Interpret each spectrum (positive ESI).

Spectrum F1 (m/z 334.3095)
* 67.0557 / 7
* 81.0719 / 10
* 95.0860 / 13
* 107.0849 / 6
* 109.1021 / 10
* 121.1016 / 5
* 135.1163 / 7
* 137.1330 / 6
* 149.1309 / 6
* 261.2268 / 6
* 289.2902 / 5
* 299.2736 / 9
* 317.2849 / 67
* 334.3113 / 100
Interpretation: Ion formula C22H40NO+; adduct and structure open. Retention time: 3.3 min.
Peak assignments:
- m/z 334.3113 C22H40NO+ (precursor)
- m/z 317.2849 C22H37O+ (loss of NH3)
- m/z 299.2736 C22H35+ (loss of H2O + NH3)
- m/z 289.2902 C21H37+ (loss of CH3NO)
- m/z 137.1330 C10H17+
- m/z 135.1163 C10H15+
- m/z 121.1016 C9H13+
- m/z 109.1021 C8H13+
- m/z 107.0849 C8H11+
- m/z 95.0860 C7H11+

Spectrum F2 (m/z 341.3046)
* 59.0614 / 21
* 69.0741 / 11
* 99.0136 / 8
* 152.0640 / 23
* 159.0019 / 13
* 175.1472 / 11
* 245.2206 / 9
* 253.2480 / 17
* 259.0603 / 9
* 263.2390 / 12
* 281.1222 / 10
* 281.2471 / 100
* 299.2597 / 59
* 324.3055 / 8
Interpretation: Ion formula C21H41O3+; adduct and structure open. Retention time: 3.5 min.
Peak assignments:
- m/z 299.2597 C18H35O3+ (loss of C3H6)
- m/z 281.2471 C18H33O2+ (loss of C3H8O)
- m/z 175.1472 C13H19+

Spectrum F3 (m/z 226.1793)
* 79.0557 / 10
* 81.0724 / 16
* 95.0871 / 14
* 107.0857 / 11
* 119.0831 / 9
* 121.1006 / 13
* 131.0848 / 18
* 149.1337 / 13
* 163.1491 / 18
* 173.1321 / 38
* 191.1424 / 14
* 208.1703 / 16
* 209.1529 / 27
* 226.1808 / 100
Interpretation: Ion formula C13H24NO2+; adduct and structure open. Retention time: 3.1 min.
Peak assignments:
- m/z 226.1808 C13H24NO2+ (precursor)
- m/z 209.1529 C13H21O2+ (loss of NH3)
- m/z 208.1703 C13H22NO+ (loss of H2O)
- m/z 191.1424 C13H19O+ (loss of H2O + NH3)
- m/z 173.1321 C13H17+ (loss of 2 H2O + NH3)
- m/z 163.1491 C12H19+ (loss of CH5NO2)
- m/z 131.0848 C10H11+ (loss of C3H13NO2)
- m/z 121.1006 C9H13+
- m/z 107.0857 C8H11+

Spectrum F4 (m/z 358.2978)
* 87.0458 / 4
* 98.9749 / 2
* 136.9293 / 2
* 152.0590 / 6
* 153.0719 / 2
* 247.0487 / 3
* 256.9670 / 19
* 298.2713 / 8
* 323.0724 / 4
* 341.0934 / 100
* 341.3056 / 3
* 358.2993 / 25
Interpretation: No annotation. Retention time: 2.9 min.

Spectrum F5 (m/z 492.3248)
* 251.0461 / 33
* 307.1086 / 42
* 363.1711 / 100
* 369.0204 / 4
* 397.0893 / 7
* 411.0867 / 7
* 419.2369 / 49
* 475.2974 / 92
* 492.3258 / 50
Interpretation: C28H47NO4P+; most likely C28H43O4P as [M+NH4]+. No structure assigned. Retention time: 2.6 min.
Peak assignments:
- m/z 492.3258 C28H47NO4P+ (precursor)
- m/z 475.2974 C28H44O4P+ (loss of NH3)
- m/z 419.2369 C24H36O4P+ (loss of C4H11N)
- m/z 363.1711 C20H28O4P+
- m/z 307.1086 C16H20O4P+
- m/z 251.0461 C12H12O4P+
Ranked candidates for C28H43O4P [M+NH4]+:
- 0.43 bis(2,4-ditert-butylphenyl) hydrogen phosphate, CC(C)(C)c1ccc(OP(=O)(O)Oc2ccc(C(C)(C)C)cc2C(C)(C)C)c(C(C)(C)C)c1
- 0.57 none of these

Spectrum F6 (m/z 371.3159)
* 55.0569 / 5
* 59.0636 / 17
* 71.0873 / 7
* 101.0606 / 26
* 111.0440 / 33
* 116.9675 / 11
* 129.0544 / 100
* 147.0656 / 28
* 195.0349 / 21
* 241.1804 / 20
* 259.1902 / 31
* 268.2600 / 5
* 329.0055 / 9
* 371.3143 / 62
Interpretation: C22H42O4, [M+H]+: Di(2-ethylhexyl) adipate or an isomer (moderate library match). CCCCC(CC)COC(=O)CCCCC(=O)OCC(CC)CCCC. Retention time: 3.5 min.
Peak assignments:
- m/z 371.3143 C22H43O4+ (precursor)
- m/z 259.1902 C14H27O4+
- m/z 241.1804 C14H25O3+
- m/z 147.0656 C6H11O4+
- m/z 129.0544 C6H9O3+
- m/z 111.0440 C6H7O2+
- m/z 101.0606 C5H9O2+

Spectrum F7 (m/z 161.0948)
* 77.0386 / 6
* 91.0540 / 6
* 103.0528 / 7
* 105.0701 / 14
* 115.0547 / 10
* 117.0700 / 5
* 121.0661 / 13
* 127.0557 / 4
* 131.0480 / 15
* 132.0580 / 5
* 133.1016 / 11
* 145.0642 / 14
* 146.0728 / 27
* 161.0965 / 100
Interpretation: Ion formula C11H13O+; adduct and structure open. Retention time: 2.6 min.
Peak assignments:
- m/z 161.0965 C11H13O+ (precursor)
- m/z 146.0728 C10H10O+•
- m/z 145.0642 C10H9O+ (loss of CH4)
- m/z 133.1016 C10H13+ (loss of CO)
- m/z 132.0580 C9H8O+•
- m/z 117.0700 C9H9+ (loss of C2H4O)
- m/z 115.0547 C9H7+ (loss of C2H6O)
- m/z 105.0701 C8H9+ (loss of C3H4O)
- m/z 91.0540 C7H7+ (loss of C4H6O)
- m/z 77.0386 C6H5+ (loss of C5H8O)

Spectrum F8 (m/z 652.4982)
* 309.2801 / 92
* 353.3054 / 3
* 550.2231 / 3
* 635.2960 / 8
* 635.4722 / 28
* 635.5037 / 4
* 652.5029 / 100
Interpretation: C34H70NO10+; most likely C34H66O10 as [M+NH4]+. No structure assigned. Retention time: 3.0 min.
Peak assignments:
- m/z 652.5029 C34H70NO10+ (precursor)
- m/z 635.4722 C34H67O10+ (loss of NH3)
- m/z 309.2801 C20H37O2+
Ranked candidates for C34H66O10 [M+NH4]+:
- 0.46 CCCCCCCCC=CCCCCCCCC(=O)OCCOCCOCCOCCOCCOCCOCCOCCO
- 0.54 none of these

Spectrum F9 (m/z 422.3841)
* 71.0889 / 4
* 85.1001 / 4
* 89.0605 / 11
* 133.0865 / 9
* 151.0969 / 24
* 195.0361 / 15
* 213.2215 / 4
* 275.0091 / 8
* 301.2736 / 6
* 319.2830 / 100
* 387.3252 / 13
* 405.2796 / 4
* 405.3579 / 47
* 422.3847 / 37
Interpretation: C23H52NO5+; most likely C23H48O5 as [M+NH4]+. No structure assigned. Retention time: 2.9 min.
Peak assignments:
- m/z 422.3847 C23H52NO5+ (precursor)
- m/z 405.3579 C23H49O5+ (loss of NH3)
- m/z 319.2830 C18H39O4+
- m/z 151.0969 C6H15O4+

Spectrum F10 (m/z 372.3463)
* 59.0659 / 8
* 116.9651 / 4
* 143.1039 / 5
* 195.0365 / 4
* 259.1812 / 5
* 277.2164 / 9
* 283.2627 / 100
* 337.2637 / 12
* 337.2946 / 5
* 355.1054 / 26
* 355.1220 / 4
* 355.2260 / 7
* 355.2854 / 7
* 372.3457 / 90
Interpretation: Ion formula C22H46NO3+; adduct and structure open. Retention time: 1.7 min.
Peak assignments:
- m/z 372.3457 C22H46NO3+ (precursor)
- m/z 283.2627 C18H35O2+ (loss of C4H11NO)

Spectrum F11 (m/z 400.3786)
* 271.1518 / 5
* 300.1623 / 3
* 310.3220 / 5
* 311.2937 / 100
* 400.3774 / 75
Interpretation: Ion formula C24H50NO3+; adduct and structure open. Retention time: 2.5 min.
Peak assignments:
- m/z 400.3774 C24H50NO3+ (precursor)
- m/z 311.2937 C20H39O2+ (loss of C4H11NO)

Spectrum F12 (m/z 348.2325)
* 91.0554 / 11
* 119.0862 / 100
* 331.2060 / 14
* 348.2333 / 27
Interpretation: C24H30NO+; most likely C24H26O as [M+NH4]+. No structure assigned. Retention time: 2.1 min.
Peak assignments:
- m/z 348.2333 C24H30NO+ (precursor)
- m/z 331.2060 C24H27O+ (loss of NH3)
- m/z 119.0862 C9H11+
Ranked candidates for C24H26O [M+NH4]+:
- 0.18 2,4-Bis(1-methyl-1-phenylethyl)phenol, CC(C)(c1ccccc1)c1ccc(O)c(C(C)(C)c2ccccc2)c1
- 0.03 3,5-bis(2-phenylpropan-2-yl)phenol, CC(C)(c1ccccc1)c1cc(O)cc(C(C)(C)c2ccccc2)c1
- 0.79 none of these

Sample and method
Organism: Mus musculus
Genotype: db/m control
Health: control
Method: positive ion mode
Material: Retina
Data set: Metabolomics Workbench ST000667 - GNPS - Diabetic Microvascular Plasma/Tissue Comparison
